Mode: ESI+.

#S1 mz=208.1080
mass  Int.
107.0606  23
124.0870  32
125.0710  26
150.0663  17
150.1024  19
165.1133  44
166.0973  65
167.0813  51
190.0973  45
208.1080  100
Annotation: Ion formula C10H14N3O2+; adduct and structure open. Confidence 0.92. tR 8.3 min.
Fragment ions: m/z 208.1080 precursor; m/z 190.0973 C10H12N3O+ loss of H2O; m/z 167.0813 C8H11N2O2+ loss of C2H3N; m/z 166.0973 C8H12N3O+ loss of C2H2O; m/z 150.1024 C8H12N3+ loss of C2H2O2; m/z 150.0663 C7H8N3O+ loss of C3H6O; m/z 125.0710 C6H9N2O+ loss of C4H5NO; m/z 124.0870 C6H10N3+ loss of C4H4O2; m/z 107.0606 C6H7N2+

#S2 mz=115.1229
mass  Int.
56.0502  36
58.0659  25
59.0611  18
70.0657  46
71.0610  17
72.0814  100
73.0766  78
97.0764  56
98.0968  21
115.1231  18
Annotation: Likely formula C6H14N2 ([M+H]+, ion C6H15N2+). Confidence 0.95. tR 7.9 min.
Fragment ions: m/z 115.1231 precursor; m/z 98.0968 C6H12N+ loss of NH3; m/z 73.0766 C3H9N2+ loss of C3H6; m/z 72.0814 C4H10N+ loss of C2H5N; m/z 71.0610 C3H7N2+ loss of C3H8; m/z 70.0657 C4H8N+ loss of C2H7N; m/z 59.0611 C2H7N2+ loss of C4H8; m/z 58.0659 C3H8N+ loss of C3H7N; m/z 56.0502 C3H6N+ loss of C3H9N

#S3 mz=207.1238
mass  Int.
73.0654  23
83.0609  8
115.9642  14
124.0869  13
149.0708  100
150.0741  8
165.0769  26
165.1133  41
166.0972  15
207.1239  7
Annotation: Best ion formula, uncertain: C10H15N4O+. Confidence 0.88. tR 8.2 min.
Fragment ions: m/z 207.1239 precursor; m/z 166.0972 C8H12N3O+ loss of C2H3N; m/z 165.1133 C8H13N4+ loss of C2H2O; m/z 165.0769 C7H9N4O+ loss of C3H6; m/z 149.0708 C8H9N2O+ loss of C2H6N2; m/z 124.0869 C6H10N3+ loss of C4H5NO; m/z 83.0609 C4H7N2+; m/z 73.0654 C4H9O+

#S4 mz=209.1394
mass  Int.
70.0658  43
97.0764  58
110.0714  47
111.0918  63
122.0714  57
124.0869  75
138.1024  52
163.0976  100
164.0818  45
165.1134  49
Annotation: Ion formula C10H17N4O+; adduct and structure open. Another ion of the same compound would help confirm this. Confidence 0.97. tR 7.6 min.
Fragment ions: m/z 165.1134 C8H13N4+ loss of C2H4O; m/z 164.0818 C8H10N3O+ loss of C2H7N; m/z 163.0976 C8H11N4+ loss of C2H6O; m/z 138.1024 C7H12N3+ loss of C3H5NO; m/z 124.0869 C6H10N3+ loss of C4H7NO; m/z 122.0714 C6H8N3+ loss of C4H9NO; m/z 111.0918 C6H11N2+ loss of C4H6N2O; m/z 110.0714 C5H8N3+ loss of C5H9NO; m/z 97.0764 C5H9N2+; m/z 70.0658 C4H8N+

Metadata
Acquired on: Q Exactive
Run type: blank
Title: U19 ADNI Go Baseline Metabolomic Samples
